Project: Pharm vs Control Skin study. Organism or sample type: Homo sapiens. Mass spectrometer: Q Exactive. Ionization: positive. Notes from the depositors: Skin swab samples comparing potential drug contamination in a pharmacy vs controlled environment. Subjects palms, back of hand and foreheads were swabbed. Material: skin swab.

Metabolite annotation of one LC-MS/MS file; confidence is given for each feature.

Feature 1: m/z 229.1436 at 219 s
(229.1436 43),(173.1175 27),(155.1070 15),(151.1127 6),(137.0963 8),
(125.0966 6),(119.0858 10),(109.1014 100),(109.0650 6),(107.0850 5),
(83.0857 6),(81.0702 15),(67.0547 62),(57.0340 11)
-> Likely formula C12H20O4 ([M+H]+, ion C12H21O4+).
Assigned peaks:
  57.0340: C3H5O+
  67.0547: C5H7+
  81.0702: C6H9+
  83.0857: C6H11+
  107.0850: C8H11+
  109.0650: C7H9O+
  109.1014: C8H13+
  119.0858: C9H11+
  125.0966: C8H13O+
  137.0963: C9H13O+ (C3H8O3 lost)
  151.1127: C10H15O+ (C2H6O3 lost)
  155.1070: C9H15O2+ (C3H6O2 lost)
  173.1175: C9H17O3+ (C3H4O lost)
  229.1436: C12H21O4+ precursor

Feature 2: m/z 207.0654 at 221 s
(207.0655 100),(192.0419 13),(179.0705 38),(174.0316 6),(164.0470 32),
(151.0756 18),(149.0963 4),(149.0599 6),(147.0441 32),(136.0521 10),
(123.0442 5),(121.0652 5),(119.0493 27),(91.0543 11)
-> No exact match. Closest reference: 3,4-Dimethoxycinnamic acid, COc1ccc(C=CC(=O)O)cc1OC ([M+H-H2O]+ 191.0703), shifted by +15.9949 (+O). (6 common, 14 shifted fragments) Ion formula C11H11O4+. Treat the relationship as a lead only.
Assigned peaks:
  91.0543: C7H7+
  119.0493: C8H7O+ (C3H4O3 lost)
  121.0652: C8H9O+ (C3H2O3 lost)
  123.0442: C7H7O2+ (C4H4O2 lost)
  136.0521: C8H8O2+•
  147.0441: C9H7O2+ (C2H4O2 lost)
  149.0599: C9H9O2+ (C2H2O2 lost)
  151.0756: C9H11O2+ (C2O2 lost)
  164.0470: C9H8O3+•
  179.0705: C10H11O3+ (CO lost)
  192.0419: C10H8O4+•
  207.0655: C11H11O4+ precursor

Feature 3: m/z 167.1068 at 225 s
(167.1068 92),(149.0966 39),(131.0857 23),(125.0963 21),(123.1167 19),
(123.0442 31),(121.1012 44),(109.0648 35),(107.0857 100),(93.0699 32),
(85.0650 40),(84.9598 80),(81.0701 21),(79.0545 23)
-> The ion is C10H15O2+.
Assigned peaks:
  79.0545: C6H7+ (C4H8O2 lost)
  81.0701: C6H9+ (C4H6O2 lost)
  85.0650: C5H9O+ (C5H6O lost)
  93.0699: C7H9+ (C3H6O2 lost)
  107.0857: C8H11+ (C2H4O2 lost)
  109.0648: C7H9O+ (C3H6O lost)
  121.1012: C9H13+ (CH2O2 lost)
  123.0442: C7H7O2+ (C3H8 lost)
  123.1167: C9H15+ (CO2 lost)
  125.0963: C8H13O+ (C2H2O lost)
  131.0857: C10H11+ (2 H2O lost)
  149.0966: C10H13O+ (H2O lost)
  167.1068: C10H15O2+ precursor

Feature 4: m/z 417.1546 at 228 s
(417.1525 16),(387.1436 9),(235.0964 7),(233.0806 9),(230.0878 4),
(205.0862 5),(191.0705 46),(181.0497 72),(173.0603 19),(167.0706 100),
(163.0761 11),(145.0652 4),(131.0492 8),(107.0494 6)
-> The ion is C22H25O8+. Likely class: Furanoid lignans.
Assigned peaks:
  107.0494: C7H7O+
  131.0492: C9H7O+
  145.0652: C10H9O+
  163.0761: C10H11O2+
  167.0706: C9H11O3+
  173.0603: C11H9O2+
  181.0497: C9H9O4+
  191.0705: C11H11O3+
  205.0862: C12H13O3+
  233.0806: C13H13O4+
  235.0964: C13H15O4+
  387.1436: C21H23O7+ (CH2O lost)
  417.1525: C22H25O8+ precursor

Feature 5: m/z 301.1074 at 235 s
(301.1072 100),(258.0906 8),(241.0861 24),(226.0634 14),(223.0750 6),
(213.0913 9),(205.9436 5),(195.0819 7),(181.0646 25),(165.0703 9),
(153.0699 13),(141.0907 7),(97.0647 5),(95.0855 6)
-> The ion is C17H17O5+.
Assigned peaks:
  95.0855: C7H11+
  97.0647: C6H9O+
  153.0699: C12H9+
  165.0703: C13H9+
  181.0646: C13H9O+
  213.0913: C14H13O2+ (C3H4O3 lost)
  223.0750: C15H11O2+ (C2H6O3 lost)
  226.0634: C14H10O3+•
  241.0861: C15H13O3+ (C2H4O2 lost)
  301.1072: C17H17O5+ precursor

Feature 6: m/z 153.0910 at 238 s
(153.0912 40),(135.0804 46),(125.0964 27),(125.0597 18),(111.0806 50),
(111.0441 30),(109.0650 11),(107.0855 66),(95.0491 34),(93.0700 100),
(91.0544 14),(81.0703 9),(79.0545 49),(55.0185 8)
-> The ion is C9H13O2+.
Assigned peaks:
  55.0185: C3H3O+ (C6H10O lost)
  79.0545: C6H7+ (C3H6O2 lost)
  81.0703: C6H9+ (C3H4O2 lost)
  91.0544: C7H7+ (C2H6O2 lost)
  93.0700: C7H9+ (C2H4O2 lost)
  95.0491: C6H7O+ (C3H6O lost)
  107.0855: C8H11+ (CH2O2 lost)
  109.0650: C7H9O+ (C2H4O lost)
  111.0441: C6H7O2+ (C3H6 lost)
  111.0806: C7H11O+ (C2H2O lost)
  125.0597: C7H9O2+ (C2H4 lost)
  125.0964: C8H13O+ (CO lost)
  135.0804: C9H11O+ (H2O lost)
  153.0912: C9H13O2+ precursor

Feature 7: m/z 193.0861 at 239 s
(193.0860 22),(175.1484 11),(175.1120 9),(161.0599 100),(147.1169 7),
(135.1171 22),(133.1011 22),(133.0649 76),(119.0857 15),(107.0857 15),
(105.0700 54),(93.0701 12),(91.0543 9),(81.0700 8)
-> The ion is C11H13O3+.
Assigned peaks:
  81.0700: C6H9+
  91.0543: C7H7+
  93.0701: C7H9+
  105.0700: C8H9+ (C3H4O3 lost)
  107.0857: C8H11+ (C3H2O3 lost)
  119.0857: C9H11+ (C2H2O3 lost)
  133.0649: C9H9O+ (C2H4O2 lost)
  161.0599: C10H9O2+ (CH4O lost)
  193.0860: C11H13O3+ precursor

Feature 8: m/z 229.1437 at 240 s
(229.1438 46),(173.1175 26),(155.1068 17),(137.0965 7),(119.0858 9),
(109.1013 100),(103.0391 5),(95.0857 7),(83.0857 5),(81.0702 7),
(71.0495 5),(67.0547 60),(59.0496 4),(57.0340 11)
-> Likely formula C12H20O4 ([M+H]+, ion C12H21O4+).
Assigned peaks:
  57.0340: C3H5O+
  59.0496: C3H7O+
  67.0547: C5H7+
  71.0495: C4H7O+
  81.0702: C6H9+
  83.0857: C6H11+
  95.0857: C7H11+
  103.0391: C4H7O3+
  109.1013: C8H13+
  119.0858: C9H11+
  137.0965: C9H13O+ (C3H8O3 lost)
  155.1068: C9H15O2+ (C3H6O2 lost)
  173.1175: C9H17O3+ (C3H4O lost)
  229.1438: C12H21O4+ precursor

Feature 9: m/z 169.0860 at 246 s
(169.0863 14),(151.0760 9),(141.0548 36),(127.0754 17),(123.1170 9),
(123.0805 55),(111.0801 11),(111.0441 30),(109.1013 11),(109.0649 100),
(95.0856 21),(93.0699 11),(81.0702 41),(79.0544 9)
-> Likely formula C9H12O3 ([M+H]+, ion C9H13O3+).
Ranked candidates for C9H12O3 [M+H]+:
  3-methyl-2-(3-oxobutyl)-2H-furan-5-one, CC(=O)CCC1OC(=O)C=C1C (24%)
  CC(=O)CCC1=C(C)COC1=O (in silico) (8%)
  3,5-dimethyl-5-(2-oxopropyl)furan-2-one, CC(=O)CC1(C)C=C(C)C(=O)O1 (5%)
  2-(3-oxobutyl)cyclopentane-1,3-dione, CC(=O)CCC1C(=O)CCC1=O (3%)
  none of these (60%)
Assigned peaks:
  79.0544: C6H7+ (C3H6O3 lost)
  81.0702: C6H9+ (C3H4O3 lost)
  93.0699: C7H9+ (C2H4O3 lost)
  95.0856: C7H11+ (C2H2O3 lost)
  109.0649: C7H9O+ (C2H4O2 lost)
  111.0441: C6H7O2+ (C3H6O lost)
  111.0801: C7H11O+ (C2H2O2 lost)
  123.0805: C8H11O+ (CH2O2 lost)
  127.0754: C7H11O2+ (C2H2O lost)
  141.0548: C7H9O3+ (C2H4 lost)
  151.0760: C9H11O2+ (H2O lost)
  169.0863: C9H13O3+ precursor

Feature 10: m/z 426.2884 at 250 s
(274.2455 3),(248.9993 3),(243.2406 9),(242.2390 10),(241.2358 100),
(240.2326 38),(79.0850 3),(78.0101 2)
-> Unknown.

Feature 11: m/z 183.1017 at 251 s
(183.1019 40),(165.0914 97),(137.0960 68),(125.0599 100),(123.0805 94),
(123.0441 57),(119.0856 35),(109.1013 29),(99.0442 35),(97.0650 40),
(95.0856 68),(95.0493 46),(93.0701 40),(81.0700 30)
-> Likely formula C10H14O3 ([M+H]+, ion C10H15O3+).
Assigned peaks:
  81.0700: C6H9+
  93.0701: C7H9+ (C3H6O3 lost)
  95.0493: C6H7O+ (C4H8O2 lost)
  95.0856: C7H11+ (C3H4O3 lost)
  97.0650: C6H9O+ (C4H6O2 lost)
  99.0442: C5H7O2+ (C5H8O lost)
  109.1013: C8H13+ (C2H2O3 lost)
  119.0856: C9H11+ (CH2O2 + H2O lost)
  123.0441: C7H7O2+ (C3H8O lost)
  123.0805: C8H11O+ (C2H4O2 lost)
  125.0599: C7H9O2+ (C3H6O lost)
  137.0960: C9H13O+ (CH2O2 lost)
  165.0914: C10H13O2+ (H2O lost)
  183.1019: C10H15O3+ precursor

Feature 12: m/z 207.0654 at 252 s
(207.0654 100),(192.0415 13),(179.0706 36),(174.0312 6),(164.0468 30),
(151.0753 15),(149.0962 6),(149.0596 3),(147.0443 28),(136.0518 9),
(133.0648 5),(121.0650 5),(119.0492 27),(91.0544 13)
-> Likely formula C11H10O4 ([M+H]+, ion C11H11O4+).
Assigned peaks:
  91.0544: C7H7+
  119.0492: C8H7O+ (C3H4O3 lost)
  121.0650: C8H9O+ (C3H2O3 lost)
  133.0648: C9H9O+ (C2H2O3 lost)
  136.0518: C8H8O2+•
  147.0443: C9H7O2+ (C2H4O2 lost)
  149.0596: C9H9O2+ (C2H2O2 lost)
  151.0753: C9H11O2+ (C2O2 lost)
  164.0468: C9H8O3+•
  174.0312: C10H6O3+•
  179.0706: C10H11O3+ (CO lost)
  192.0415: C10H8O4+•
  207.0654: C11H11O4+ precursor

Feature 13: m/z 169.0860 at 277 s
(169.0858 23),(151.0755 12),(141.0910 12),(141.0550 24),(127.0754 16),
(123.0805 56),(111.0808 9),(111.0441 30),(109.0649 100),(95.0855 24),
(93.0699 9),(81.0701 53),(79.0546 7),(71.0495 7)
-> Likely formula C9H12O3 ([M+H]+, ion C9H13O3+).
Ranked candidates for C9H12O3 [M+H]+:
  3-methyl-2-(3-oxobutyl)-2H-furan-5-one, CC(=O)CCC1OC(=O)C=C1C (24%)
  CC(=O)CCC1=C(C)COC1=O (in silico) (8%)
  3,5-dimethyl-5-(2-oxopropyl)furan-2-one, CC(=O)CC1(C)C=C(C)C(=O)O1 (5%)
  2-(3-oxobutyl)cyclopentane-1,3-dione, CC(=O)CCC1C(=O)CCC1=O (3%)
  none of these (60%)
Assigned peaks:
  71.0495: C4H7O+ (C5H6O2 lost)
  79.0546: C6H7+ (C3H6O3 lost)
  81.0701: C6H9+ (C3H4O3 lost)
  93.0699: C7H9+ (C2H4O3 lost)
  95.0855: C7H11+ (C2H2O3 lost)
  109.0649: C7H9O+ (C2H4O2 lost)
  111.0441: C6H7O2+ (C3H6O lost)
  111.0808: C7H11O+ (C2H2O2 lost)
  123.0805: C8H11O+ (CH2O2 lost)
  127.0754: C7H11O2+ (C2H2O lost)
  141.0550: C7H9O3+ (C2H4 lost)
  141.0910: C8H13O2+ (CO lost)
  151.0755: C9H11O2+ (H2O lost)
  169.0858: C9H13O3+ precursor

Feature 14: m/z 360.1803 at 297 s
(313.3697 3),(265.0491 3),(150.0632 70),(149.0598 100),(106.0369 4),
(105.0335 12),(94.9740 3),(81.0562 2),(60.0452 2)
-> No confident match or formula.

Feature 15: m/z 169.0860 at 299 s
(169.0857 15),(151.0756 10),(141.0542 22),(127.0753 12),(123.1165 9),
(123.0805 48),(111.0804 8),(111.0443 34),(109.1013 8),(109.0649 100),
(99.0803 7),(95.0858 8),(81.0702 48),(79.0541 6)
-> Likely formula C9H12O3 ([M+H]+, ion C9H13O3+).
Ranked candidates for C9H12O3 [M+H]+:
  3-methyl-2-(3-oxobutyl)-2H-furan-5-one, CC(=O)CCC1OC(=O)C=C1C (24%)
  CC(=O)CCC1=C(C)COC1=O (in silico) (8%)
  3,5-dimethyl-5-(2-oxopropyl)furan-2-one, CC(=O)CC1(C)C=C(C)C(=O)O1 (5%)
  2-(3-oxobutyl)cyclopentane-1,3-dione, CC(=O)CCC1C(=O)CCC1=O (3%)
  none of these (60%)
Assigned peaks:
  79.0541: C6H7+ (C3H6O3 lost)
  81.0702: C6H9+ (C3H4O3 lost)
  95.0858: C7H11+ (C2H2O3 lost)
  99.0803: C6H11O+ (C3H2O2 lost)
  109.0649: C7H9O+ (C2H4O2 lost)
  111.0443: C6H7O2+ (C3H6O lost)
  111.0804: C7H11O+ (C2H2O2 lost)
  123.0805: C8H11O+ (CH2O2 lost)
  127.0753: C7H11O2+ (C2H2O lost)
  141.0542: C7H9O3+ (C2H4 lost)
  151.0756: C9H11O2+ (H2O lost)
  169.0857: C9H13O3+ precursor

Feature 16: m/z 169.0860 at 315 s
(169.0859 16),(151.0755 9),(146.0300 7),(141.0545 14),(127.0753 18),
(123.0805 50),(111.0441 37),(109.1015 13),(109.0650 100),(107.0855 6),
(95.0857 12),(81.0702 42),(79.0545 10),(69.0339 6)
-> Likely formula C9H12O3 ([M+H]+, ion C9H13O3+).
Ranked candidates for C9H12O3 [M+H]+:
  3-methyl-2-(3-oxobutyl)-2H-furan-5-one, CC(=O)CCC1OC(=O)C=C1C (24%)
  CC(=O)CCC1=C(C)COC1=O (in silico) (8%)
  3,5-dimethyl-5-(2-oxopropyl)furan-2-one, CC(=O)CC1(C)C=C(C)C(=O)O1 (5%)
  2-(3-oxobutyl)cyclopentane-1,3-dione, CC(=O)CCC1C(=O)CCC1=O (3%)
  none of these (60%)
Assigned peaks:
  69.0339: C4H5O+
  79.0545: C6H7+ (C3H6O3 lost)
  81.0702: C6H9+ (C3H4O3 lost)
  95.0857: C7H11+ (C2H2O3 lost)
  107.0855: C8H11+ (CH2O3 lost)
  109.0650: C7H9O+ (C2H4O2 lost)
  111.0441: C6H7O2+ (C3H6O lost)
  123.0805: C8H11O+ (CH2O2 lost)
  127.0753: C7H11O2+ (C2H2O lost)
  141.0545: C7H9O3+ (C2H4 lost)
  151.0755: C9H11O2+ (H2O lost)
  169.0859: C9H13O3+ precursor

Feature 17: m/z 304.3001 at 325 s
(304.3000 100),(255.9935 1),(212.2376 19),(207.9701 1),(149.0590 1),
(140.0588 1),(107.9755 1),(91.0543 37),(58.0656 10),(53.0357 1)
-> The ion is C21H38N+. Likely class: Benzene and substituted derivatives.
Assigned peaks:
  58.0656: C3H8N+
  91.0543: C7H7+
  212.2376: C14H30N+ (C7H8 lost)
  304.3000: C21H38N+ precursor

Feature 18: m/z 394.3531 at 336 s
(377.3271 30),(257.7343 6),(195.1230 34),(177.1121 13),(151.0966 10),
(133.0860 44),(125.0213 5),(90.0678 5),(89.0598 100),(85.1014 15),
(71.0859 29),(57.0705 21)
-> Likely formula C21H44O5 ([M+NH4]+, ion C21H48NO5+). Likely class: Organooxygen compounds.
Ranked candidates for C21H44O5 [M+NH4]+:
  2-[2-[2-(2-tridecoxyethoxy)ethoxy]ethoxy]ethanol, CCCCCCCCCCCCCOCCOCCOCCOCCO (30%)
  2-[2-[2-[2-(11-methyldodecoxy)ethoxy]ethoxy]ethoxy]ethanol, CC(C)CCCCCCCCCCOCCOCCOCCOCCO (5%)
  none of these (65%)
Assigned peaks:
  57.0705: C4H9+
  71.0859: C5H11+
  85.1014: C6H13+
  151.0966: C6H15O4+
  195.1230: C8H19O5+
  377.3271: C21H45O5+ (NH3 lost)

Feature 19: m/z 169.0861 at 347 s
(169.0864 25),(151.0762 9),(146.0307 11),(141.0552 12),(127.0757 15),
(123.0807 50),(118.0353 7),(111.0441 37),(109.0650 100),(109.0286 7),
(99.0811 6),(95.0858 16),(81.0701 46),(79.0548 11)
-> Likely formula C9H12O3 ([M+H]+, ion C9H13O3+).
Ranked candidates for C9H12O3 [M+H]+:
  3-methyl-2-(3-oxobutyl)-2H-furan-5-one, CC(=O)CCC1OC(=O)C=C1C (24%)
  CC(=O)CCC1=C(C)COC1=O (in silico) (8%)
  3,5-dimethyl-5-(2-oxopropyl)furan-2-one, CC(=O)CC1(C)C=C(C)C(=O)O1 (5%)
  2-(3-oxobutyl)cyclopentane-1,3-dione, CC(=O)CCC1C(=O)CCC1=O (3%)
  none of these (60%)
Assigned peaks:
  79.0548: C6H7+ (C3H6O3 lost)
  81.0701: C6H9+ (C3H4O3 lost)
  95.0858: C7H11+ (C2H2O3 lost)
  99.0811: C6H11O+ (C3H2O2 lost)
  109.0286: C6H5O2+ (C3H8O lost)
  109.0650: C7H9O+ (C2H4O2 lost)
  111.0441: C6H7O2+ (C3H6O lost)
  123.0807: C8H11O+ (CH2O2 lost)
  127.0757: C7H11O2+ (C2H2O lost)
  141.0552: C7H9O3+ (C2H4 lost)
  151.0762: C9H11O2+ (H2O lost)
  169.0864: C9H13O3+ precursor

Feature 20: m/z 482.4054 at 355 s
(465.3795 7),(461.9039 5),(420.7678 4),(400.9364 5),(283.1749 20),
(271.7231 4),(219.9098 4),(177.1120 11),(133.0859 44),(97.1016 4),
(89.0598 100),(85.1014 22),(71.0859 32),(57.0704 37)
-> Likely formula C25H52O7 ([M+NH4]+, ion C25H56NO7+). Likely class: Organooxygen compounds.
Ranked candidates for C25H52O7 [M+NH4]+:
  CCCCCCCCCCCCCOCCOCCOCCOCCOCCOCCO (30%)
  CC(C)CCCCCCCCCCOCCOCCOCCOCCOCCOCCO (11%)
  none of these (59%)
Assigned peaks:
  57.0704: C4H9+
  71.0859: C5H11+
  85.1014: C6H13+
  283.1749: C12H27O7+
  465.3795: C25H53O7+ (NH3 lost)

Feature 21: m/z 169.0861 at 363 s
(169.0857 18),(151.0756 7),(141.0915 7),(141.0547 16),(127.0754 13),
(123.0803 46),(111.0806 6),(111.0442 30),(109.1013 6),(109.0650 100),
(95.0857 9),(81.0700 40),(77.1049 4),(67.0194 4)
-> Likely formula C9H12O3 ([M+H]+, ion C9H13O3+).
Ranked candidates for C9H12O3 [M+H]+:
  3-methyl-2-(3-oxobutyl)-2H-furan-5-one, CC(=O)CCC1OC(=O)C=C1C (24%)
  CC(=O)CCC1=C(C)COC1=O (in silico) (8%)
  3,5-dimethyl-5-(2-oxopropyl)furan-2-one, CC(=O)CC1(C)C=C(C)C(=O)O1 (5%)
  2-(3-oxobutyl)cyclopentane-1,3-dione, CC(=O)CCC1C(=O)CCC1=O (3%)
  none of these (60%)
Assigned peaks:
  81.0700: C6H9+ (C3H4O3 lost)
  95.0857: C7H11+ (C2H2O3 lost)
  109.0650: C7H9O+ (C2H4O2 lost)
  111.0442: C6H7O2+ (C3H6O lost)
  111.0806: C7H11O+ (C2H2O2 lost)
  123.0803: C8H11O+ (CH2O2 lost)
  127.0754: C7H11O2+ (C2H2O lost)
  141.0547: C7H9O3+ (C2H4 lost)
  141.0915: C8H13O2+ (CO lost)
  151.0756: C9H11O2+ (H2O lost)
  169.0857: C9H13O3+ precursor

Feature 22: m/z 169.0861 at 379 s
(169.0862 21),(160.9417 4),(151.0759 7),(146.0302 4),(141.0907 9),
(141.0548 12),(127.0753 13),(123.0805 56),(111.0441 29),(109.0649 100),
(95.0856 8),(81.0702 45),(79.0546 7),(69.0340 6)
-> Likely formula C9H12O3 ([M+H]+, ion C9H13O3+).
Ranked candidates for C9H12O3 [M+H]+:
  3-methyl-2-(3-oxobutyl)-2H-furan-5-one, CC(=O)CCC1OC(=O)C=C1C (24%)
  CC(=O)CCC1=C(C)COC1=O (in silico) (8%)
  3,5-dimethyl-5-(2-oxopropyl)furan-2-one, CC(=O)CC1(C)C=C(C)C(=O)O1 (5%)
  2-(3-oxobutyl)cyclopentane-1,3-dione, CC(=O)CCC1C(=O)CCC1=O (3%)
  none of these (60%)
Assigned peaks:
  69.0340: C4H5O+
  79.0546: C6H7+ (C3H6O3 lost)
  81.0702: C6H9+ (C3H4O3 lost)
  95.0856: C7H11+ (C2H2O3 lost)
  109.0649: C7H9O+ (C2H4O2 lost)
  111.0441: C6H7O2+ (C3H6O lost)
  123.0805: C8H11O+ (CH2O2 lost)
  127.0753: C7H11O2+ (C2H2O lost)
  141.0548: C7H9O3+ (C2H4 lost)
  141.0907: C8H13O2+ (CO lost)
  151.0759: C9H11O2+ (H2O lost)
  169.0862: C9H13O3+ precursor

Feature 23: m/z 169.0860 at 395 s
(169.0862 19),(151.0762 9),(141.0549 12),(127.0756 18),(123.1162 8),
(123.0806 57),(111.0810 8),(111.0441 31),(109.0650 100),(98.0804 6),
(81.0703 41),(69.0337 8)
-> Likely formula C9H12O3 ([M+H]+, ion C9H13O3+).
Ranked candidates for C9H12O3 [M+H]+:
  3-methyl-2-(3-oxobutyl)-2H-furan-5-one, CC(=O)CCC1OC(=O)C=C1C (28%)
  3,5-dimethyl-5-(2-oxopropyl)furan-2-one, CC(=O)CC1(C)C=C(C)C(=O)O1 (10%)
  CC(=O)CCC1=C(C)COC1=O (in silico) (5%)
  none of these (57%)
Assigned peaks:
  69.0337: C4H5O+
  81.0703: C6H9+ (C3H4O3 lost)
  109.0650: C7H9O+ (C2H4O2 lost)
  111.0441: C6H7O2+ (C3H6O lost)
  111.0810: C7H11O+ (C2H2O2 lost)
  123.0806: C8H11O+ (CH2O2 lost)
  127.0756: C7H11O2+ (C2H2O lost)
  141.0549: C7H9O3+ (C2H4 lost)
  151.0762: C9H11O2+ (H2O lost)
  169.0862: C9H13O3+ precursor

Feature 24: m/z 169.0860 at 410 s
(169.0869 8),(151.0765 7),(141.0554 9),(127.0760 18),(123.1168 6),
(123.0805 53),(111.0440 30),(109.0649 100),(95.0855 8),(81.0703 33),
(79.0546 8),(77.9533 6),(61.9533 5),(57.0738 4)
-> Likely formula C9H12O3 ([M+H]+, ion C9H13O3+).
Ranked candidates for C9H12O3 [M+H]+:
  3-methyl-2-(3-oxobutyl)-2H-furan-5-one, CC(=O)CCC1OC(=O)C=C1C (24%)
  CC(=O)CCC1=C(C)COC1=O (in silico) (8%)
  3,5-dimethyl-5-(2-oxopropyl)furan-2-one, CC(=O)CC1(C)C=C(C)C(=O)O1 (5%)
  2-(3-oxobutyl)cyclopentane-1,3-dione, CC(=O)CCC1C(=O)CCC1=O (3%)
  none of these (60%)
Assigned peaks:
  79.0546: C6H7+ (C3H6O3 lost)
  81.0703: C6H9+ (C3H4O3 lost)
  95.0855: C7H11+ (C2H2O3 lost)
  109.0649: C7H9O+ (C2H4O2 lost)
  111.0440: C6H7O2+ (C3H6O lost)
  123.0805: C8H11O+ (CH2O2 lost)
  127.0760: C7H11O2+ (C2H2O lost)
  141.0554: C7H9O3+ (C2H4 lost)
  151.0765: C9H11O2+ (H2O lost)
  169.0869: C9H13O3+ precursor

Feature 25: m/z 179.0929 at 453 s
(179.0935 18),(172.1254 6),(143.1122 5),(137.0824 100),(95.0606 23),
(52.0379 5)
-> Likely formula C8H10N4O ([M+H]+, ion C8H11N4O+).
Ranked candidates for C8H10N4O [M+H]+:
  Cc1nc(N)nc2c1CCC(=O)N2 (7%)
  1-(6,7-dihydro-5H-pyrazino[2,3-c]pyridazin-8-yl)ethanone, CC(=O)N1CCNc2ccnnc21 (5%)
  none of these (88%)
Assigned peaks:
  95.0606: C5H7N2+ (C3H4N2O lost)
  137.0824: C6H9N4+ (C2H2O lost)
  179.0935: C8H11N4O+ precursor

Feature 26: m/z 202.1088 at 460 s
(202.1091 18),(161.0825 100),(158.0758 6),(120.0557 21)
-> The ion is C10H12N5+.
Assigned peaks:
  120.0557: C6H6N3+ (C4H6N2 lost)
  161.0825: C8H9N4+ (C2H3N lost)
  202.1091: C10H12N5+ precursor

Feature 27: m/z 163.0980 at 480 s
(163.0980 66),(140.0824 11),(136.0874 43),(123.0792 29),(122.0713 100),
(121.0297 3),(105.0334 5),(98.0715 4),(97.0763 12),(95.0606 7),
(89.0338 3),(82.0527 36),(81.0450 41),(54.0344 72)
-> The ion is C8H11N4+.
Assigned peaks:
  54.0344: C3H4N+
  81.0450: C4H5N2+ (C4H6N2 lost)
  95.0606: C5H7N2+ (C3H4N2 lost)
  97.0763: C5H9N2+ (C3H2N2 lost)
  98.0715: C4H8N3+ (C4H3N lost)
  122.0713: C6H8N3+ (C2H3N lost)
  123.0792: C6H9N3+•
  136.0874: C7H10N3+ (HCN lost)
  163.0980: C8H11N4+ precursor

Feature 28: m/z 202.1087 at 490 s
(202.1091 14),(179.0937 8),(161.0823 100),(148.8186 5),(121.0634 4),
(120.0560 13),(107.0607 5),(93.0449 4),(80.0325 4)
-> The ion is C10H12N5+.
Assigned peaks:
  107.0607: C6H7N2+ (C4H5N3 lost)
  120.0560: C6H6N3+ (C4H6N2 lost)
  161.0823: C8H9N4+ (C2H3N lost)
  202.1091: C10H12N5+ precursor

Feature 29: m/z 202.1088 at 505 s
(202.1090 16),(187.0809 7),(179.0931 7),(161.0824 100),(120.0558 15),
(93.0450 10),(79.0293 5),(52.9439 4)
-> The ion is C10H12N5+.
Assigned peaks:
  79.0293: C4H3N2+
  93.0450: C5H5N2+
  120.0558: C6H6N3+ (C4H6N2 lost)
  161.0824: C8H9N4+ (C2H3N lost)
  202.1090: C10H12N5+ precursor

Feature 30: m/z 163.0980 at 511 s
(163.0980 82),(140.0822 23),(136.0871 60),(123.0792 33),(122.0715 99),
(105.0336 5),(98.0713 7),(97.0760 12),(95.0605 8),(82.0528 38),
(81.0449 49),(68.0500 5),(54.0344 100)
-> The ion is C8H11N4+.
Assigned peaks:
  54.0344: C3H4N+
  68.0500: C4H6N+ (C4H5N3 lost)
  81.0449: C4H5N2+ (C4H6N2 lost)
  95.0605: C5H7N2+ (C3H4N2 lost)
  97.0760: C5H9N2+ (C3H2N2 lost)
  98.0713: C4H8N3+ (C4H3N lost)
  122.0715: C6H8N3+ (C2H3N lost)
  123.0792: C6H9N3+•
  136.0871: C7H10N3+ (HCN lost)
  163.0980: C8H11N4+ precursor
